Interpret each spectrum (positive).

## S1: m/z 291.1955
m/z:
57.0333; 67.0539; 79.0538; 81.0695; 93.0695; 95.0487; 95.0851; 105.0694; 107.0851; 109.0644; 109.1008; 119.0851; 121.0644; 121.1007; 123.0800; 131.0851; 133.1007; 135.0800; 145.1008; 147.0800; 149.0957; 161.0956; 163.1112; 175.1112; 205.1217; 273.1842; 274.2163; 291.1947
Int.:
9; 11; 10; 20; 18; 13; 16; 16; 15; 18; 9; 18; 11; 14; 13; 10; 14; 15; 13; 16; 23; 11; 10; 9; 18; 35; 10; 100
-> Composition C18H27O3+; not identified further. RT = 7.4 min.
Assigned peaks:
  57.0333 C3H5O+
  67.0539 C5H7+
  79.0538 C6H7+
  81.0695 C6H9+
  93.0695 C7H9+
  95.0487 C6H7O+
  95.0851 C7H11+
  105.0694 C8H9+
  107.0851 C8H11+
  109.0644 C7H9O+
  109.1008 C8H13+
  119.0851 C9H11+
  121.0644 C8H9O+
  121.1007 C9H13+
  123.0800 C8H11O+
  131.0851 C10H11+
  133.1007 C10H13+
  135.0800 C9H11O+
  145.1008 C11H13+
  147.0800 C10H11O+
  149.0957 C10H13O+
  161.0956 C11H13O+
  163.1112 C11H15O+
  175.1112 C12H15O+
  205.1217 C13H17O2+
  273.1842 C18H25O2+
  291.1947 C18H27O3+ precursor

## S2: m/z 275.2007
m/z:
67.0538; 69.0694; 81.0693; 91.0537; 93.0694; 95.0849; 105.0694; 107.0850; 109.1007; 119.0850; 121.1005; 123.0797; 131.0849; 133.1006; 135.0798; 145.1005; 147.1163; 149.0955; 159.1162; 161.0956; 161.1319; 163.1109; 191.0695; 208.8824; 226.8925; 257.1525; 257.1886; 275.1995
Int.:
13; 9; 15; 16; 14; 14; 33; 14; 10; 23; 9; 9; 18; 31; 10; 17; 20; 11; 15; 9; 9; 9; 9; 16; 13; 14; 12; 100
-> Composition C18H27O2+; not identified further. Likely class: Fatty Acyls. RT = 7.4 min.
Assigned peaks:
  67.0538 C5H7+
  69.0694 C5H9+
  81.0693 C6H9+
  91.0537 C7H7+
  93.0694 C7H9+
  95.0849 C7H11+
  105.0694 C8H9+
  107.0850 C8H11+
  109.1007 C8H13+
  119.0850 C9H11+
  121.1005 C9H13+
  123.0797 C8H11O+
  131.0849 C10H11+
  133.1006 C10H13+
  135.0798 C9H11O+
  145.1005 C11H13+
  147.1163 C11H15+
  149.0955 C10H13O+
  159.1162 C12H15+
  161.0956 C11H13O+
  161.1319 C12H17+
  163.1109 C11H15O+
  257.1886 C18H25O+
  275.1995 C18H27O2+ precursor

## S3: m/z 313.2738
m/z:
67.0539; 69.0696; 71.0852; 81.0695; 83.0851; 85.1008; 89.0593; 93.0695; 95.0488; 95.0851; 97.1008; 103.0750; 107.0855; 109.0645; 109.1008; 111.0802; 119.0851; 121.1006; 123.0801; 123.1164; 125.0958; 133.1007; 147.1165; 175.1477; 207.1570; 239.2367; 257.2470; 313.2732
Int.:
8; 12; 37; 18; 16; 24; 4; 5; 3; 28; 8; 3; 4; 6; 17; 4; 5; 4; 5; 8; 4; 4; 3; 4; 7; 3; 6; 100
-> Composition C19H37O3+; not identified further. RT = 7.4 min.
Assigned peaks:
  67.0539 C5H7+
  69.0696 C5H9+
  71.0852 C5H11+
  81.0695 C6H9+
  83.0851 C6H11+
  85.1008 C6H13+
  93.0695 C7H9+
  95.0488 C6H7O+
  95.0851 C7H11+
  97.1008 C7H13+
  103.0750 C5H11O2+
  107.0855 C8H11+
  109.0645 C7H9O+
  109.1008 C8H13+
  111.0802 C7H11O+
  119.0851 C9H11+
  121.1006 C9H13+
  123.0801 C8H11O+
  123.1164 C9H15+
  125.0958 C8H13O+
  133.1007 C10H13+
  147.1165 C11H15+
  239.2367 C16H31O+
  257.2470 C16H33O2+
  313.2732 C19H37O3+ precursor

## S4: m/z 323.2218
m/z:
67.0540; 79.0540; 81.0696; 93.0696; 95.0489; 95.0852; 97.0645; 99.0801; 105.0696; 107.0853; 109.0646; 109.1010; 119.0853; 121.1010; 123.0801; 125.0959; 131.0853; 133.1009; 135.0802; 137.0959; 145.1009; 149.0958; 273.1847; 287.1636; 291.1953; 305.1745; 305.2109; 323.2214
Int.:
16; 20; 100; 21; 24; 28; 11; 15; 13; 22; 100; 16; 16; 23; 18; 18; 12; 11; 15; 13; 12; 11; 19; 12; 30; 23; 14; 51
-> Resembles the [M+H-H2O]+ spectrum of FA 18:3;O2 (m/z 293.2111); the precursor differs by +CH2O. That gives C19H31O4+. The scaffold is a hypothesis. RT = 7.5 min.
Assigned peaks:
  67.0540 C5H7+
  79.0540 C6H7+
  81.0696 C6H9+
  93.0696 C7H9+
  95.0489 C6H7O+
  95.0852 C7H11+
  97.0645 C6H9O+
  99.0801 C6H11O+
  105.0696 C8H9+
  107.0853 C8H11+
  109.0646 C7H9O+
  109.1010 C8H13+
  119.0853 C9H11+
  121.1010 C9H13+
  123.0801 C8H11O+
  125.0959 C8H13O+
  131.0853 C10H11+
  133.1009 C10H13+
  135.0802 C9H11O+
  137.0959 C9H13O+
  145.1009 C11H13+
  149.0958 C10H13O+
  305.2109 C19H29O3+
  323.2214 C19H31O4+ precursor

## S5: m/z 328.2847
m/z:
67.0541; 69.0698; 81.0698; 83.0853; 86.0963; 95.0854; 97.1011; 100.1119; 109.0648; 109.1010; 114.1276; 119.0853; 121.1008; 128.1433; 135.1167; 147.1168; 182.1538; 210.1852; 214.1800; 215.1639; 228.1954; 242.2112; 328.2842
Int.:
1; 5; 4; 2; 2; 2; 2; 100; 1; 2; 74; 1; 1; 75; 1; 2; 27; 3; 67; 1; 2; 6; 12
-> Composition C19H38NO3+; not identified further. RT = 7.5 min.
Assigned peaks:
  69.0698 C5H9+
  100.1119 C6H14N+
  114.1276 C7H16N+
  128.1433 C8H18N+
  182.1538 C11H20NO+
  214.1800 C12H24NO2+
  242.2112 C14H28NO2+
  328.2842 C19H38NO3+ precursor

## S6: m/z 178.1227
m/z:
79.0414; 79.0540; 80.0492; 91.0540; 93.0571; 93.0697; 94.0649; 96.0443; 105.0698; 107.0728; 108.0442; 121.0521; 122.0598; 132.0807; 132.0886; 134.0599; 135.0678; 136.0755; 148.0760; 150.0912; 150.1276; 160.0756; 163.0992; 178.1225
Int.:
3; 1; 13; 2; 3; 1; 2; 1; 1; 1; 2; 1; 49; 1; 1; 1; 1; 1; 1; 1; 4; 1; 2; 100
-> Likely formula C11H15NO ([M+H]+, ion C11H16NO+). RT = 7.5 min.
Assigned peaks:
  80.0492 C5H6N+
  91.0540 C7H7+
  108.0442 C6H6NO+
  122.0598 C7H8NO+
  150.1276 C10H16N+
  178.1225 C11H16NO+ precursor

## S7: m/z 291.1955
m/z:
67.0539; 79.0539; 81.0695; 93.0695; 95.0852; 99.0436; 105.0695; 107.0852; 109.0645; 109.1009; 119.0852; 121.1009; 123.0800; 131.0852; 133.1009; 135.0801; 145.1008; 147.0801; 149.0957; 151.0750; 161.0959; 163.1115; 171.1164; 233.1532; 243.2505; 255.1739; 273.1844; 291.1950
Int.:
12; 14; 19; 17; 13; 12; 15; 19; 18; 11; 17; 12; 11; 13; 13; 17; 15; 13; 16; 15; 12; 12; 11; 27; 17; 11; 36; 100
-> Composition C18H27O3+; not identified further. RT = 7.5 min.
Assigned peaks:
  67.0539 C5H7+
  79.0539 C6H7+
  81.0695 C6H9+
  93.0695 C7H9+
  95.0852 C7H11+
  99.0436 C5H7O2+
  105.0695 C8H9+
  107.0852 C8H11+
  109.0645 C7H9O+
  109.1009 C8H13+
  119.0852 C9H11+
  121.1009 C9H13+
  123.0800 C8H11O+
  131.0852 C10H11+
  133.1009 C10H13+
  135.0801 C9H11O+
  145.1008 C11H13+
  147.0801 C10H11O+
  149.0957 C10H13O+
  151.0750 C9H11O2+
  161.0959 C11H13O+
  163.1115 C11H15O+
  171.1164 C13H15+
  233.1532 C15H21O2+
  255.1739 C18H23O+
  273.1844 C18H25O2+
  291.1950 C18H27O3+ precursor

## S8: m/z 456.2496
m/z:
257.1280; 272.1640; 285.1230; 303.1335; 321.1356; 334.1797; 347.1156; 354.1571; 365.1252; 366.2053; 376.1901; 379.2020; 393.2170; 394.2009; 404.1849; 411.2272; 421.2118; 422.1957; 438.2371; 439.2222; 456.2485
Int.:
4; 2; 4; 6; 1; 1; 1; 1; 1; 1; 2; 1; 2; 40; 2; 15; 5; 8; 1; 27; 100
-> Composition C25H34N3O5+; not identified further. RT = 7.5 min.
Assigned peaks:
  257.1280 C15H17N2O2+
  272.1640 C17H22NO2+
  285.1230 C16H17N2O3+
  303.1335 C16H19N2O4+
  376.1901 C24H26NO3+
  393.2170 C24H29N2O3+
  394.2009 C24H28NO4+
  411.2272 C24H31N2O4+
  421.2118 C25H29N2O4+
  439.2222 C25H31N2O5+
  456.2485 C25H34N3O5+ precursor

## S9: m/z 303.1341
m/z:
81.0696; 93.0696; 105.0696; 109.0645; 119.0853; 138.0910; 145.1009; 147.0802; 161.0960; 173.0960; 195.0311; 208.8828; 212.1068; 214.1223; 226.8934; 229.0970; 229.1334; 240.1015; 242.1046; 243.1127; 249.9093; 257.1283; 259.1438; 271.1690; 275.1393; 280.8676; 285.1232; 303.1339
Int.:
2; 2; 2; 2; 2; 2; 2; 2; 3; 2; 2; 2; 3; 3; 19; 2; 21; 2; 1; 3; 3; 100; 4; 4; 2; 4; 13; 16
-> Composition C16H19N2O4+; not identified further. RT = 7.5 min.
Assigned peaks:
  229.1334 C14H17N2O+
  257.1283 C15H17N2O2+
  285.1232 C16H17N2O3+
  303.1339 C16H19N2O4+ precursor

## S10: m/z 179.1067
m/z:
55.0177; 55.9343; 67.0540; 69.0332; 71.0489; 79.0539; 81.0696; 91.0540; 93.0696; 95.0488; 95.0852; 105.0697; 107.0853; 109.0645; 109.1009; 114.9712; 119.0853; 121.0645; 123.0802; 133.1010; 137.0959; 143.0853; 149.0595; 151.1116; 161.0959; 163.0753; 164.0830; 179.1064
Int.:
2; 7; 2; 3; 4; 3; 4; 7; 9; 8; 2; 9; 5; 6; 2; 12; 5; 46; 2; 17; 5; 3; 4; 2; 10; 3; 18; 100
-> Composition C11H15O2+; not identified further. RT = 7.6 min.
Assigned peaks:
  55.0177 C3H3O+
  69.0332 C4H5O+
  71.0489 C4H7O+
  79.0539 C6H7+
  81.0696 C6H9+
  91.0540 C7H7+
  93.0696 C7H9+
  95.0488 C6H7O+
  95.0852 C7H11+
  105.0697 C8H9+
  107.0853 C8H11+
  109.0645 C7H9O+
  109.1009 C8H13+
  119.0853 C9H11+
  121.0645 C8H9O+
  133.1010 C10H13+
  137.0959 C9H13O+
  143.0853 C11H11+
  149.0595 C9H9O2+
  151.1116 C10H15O+
  161.0959 C11H13O+
  163.0753 C10H11O2+
  164.0830 C10H12O2+•
  179.1064 C11H15O2+ precursor

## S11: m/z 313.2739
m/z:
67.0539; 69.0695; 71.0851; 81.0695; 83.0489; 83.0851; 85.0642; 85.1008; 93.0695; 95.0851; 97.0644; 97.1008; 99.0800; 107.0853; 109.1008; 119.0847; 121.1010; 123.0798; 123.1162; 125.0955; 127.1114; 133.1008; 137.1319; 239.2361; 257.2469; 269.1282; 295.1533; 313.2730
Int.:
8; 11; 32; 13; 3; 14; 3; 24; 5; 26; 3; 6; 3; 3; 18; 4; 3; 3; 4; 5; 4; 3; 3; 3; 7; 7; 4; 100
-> Composition C19H37O3+; not identified further. RT = 7.6 min.
Assigned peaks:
  67.0539 C5H7+
  69.0695 C5H9+
  71.0851 C5H11+
  81.0695 C6H9+
  83.0489 C5H7O+
  83.0851 C6H11+
  85.0642 C5H9O+
  85.1008 C6H13+
  93.0695 C7H9+
  95.0851 C7H11+
  97.0644 C6H9O+
  97.1008 C7H13+
  99.0800 C6H11O+
  107.0853 C8H11+
  109.1008 C8H13+
  119.0847 C9H11+
  121.1010 C9H13+
  123.0798 C8H11O+
  123.1162 C9H15+
  125.0955 C8H13O+
  127.1114 C8H15O+
  133.1008 C10H13+
  137.1319 C10H17+
  239.2361 C16H31O+
  257.2469 C16H33O2+
  313.2730 C19H37O3+ precursor

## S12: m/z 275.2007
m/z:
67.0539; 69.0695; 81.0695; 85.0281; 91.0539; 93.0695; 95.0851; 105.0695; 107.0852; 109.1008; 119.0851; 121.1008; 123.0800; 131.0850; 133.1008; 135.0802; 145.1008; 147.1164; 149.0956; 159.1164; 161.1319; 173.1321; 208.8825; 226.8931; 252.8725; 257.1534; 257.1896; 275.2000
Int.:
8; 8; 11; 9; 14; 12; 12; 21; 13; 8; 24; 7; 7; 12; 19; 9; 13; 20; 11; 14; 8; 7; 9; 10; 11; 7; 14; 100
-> Composition C18H27O2+; not identified further. Likely class: Fatty Acyls. RT = 7.6 min.
Assigned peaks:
  67.0539 C5H7+
  69.0695 C5H9+
  81.0695 C6H9+
  85.0281 C4H5O2+
  91.0539 C7H7+
  93.0695 C7H9+
  95.0851 C7H11+
  105.0695 C8H9+
  107.0852 C8H11+
  109.1008 C8H13+
  119.0851 C9H11+
  121.1008 C9H13+
  123.0800 C8H11O+
  131.0850 C10H11+
  133.1008 C10H13+
  135.0802 C9H11O+
  145.1008 C11H13+
  147.1164 C11H15+
  149.0956 C10H13O+
  159.1164 C12H15+
  161.1319 C12H17+
  173.1321 C13H17+
  257.1896 C18H25O+
  275.2000 C18H27O2+ precursor

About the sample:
Instrument: Orbitrap Fusion Lumos
Method: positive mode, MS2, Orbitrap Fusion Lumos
Material: algal extract
Data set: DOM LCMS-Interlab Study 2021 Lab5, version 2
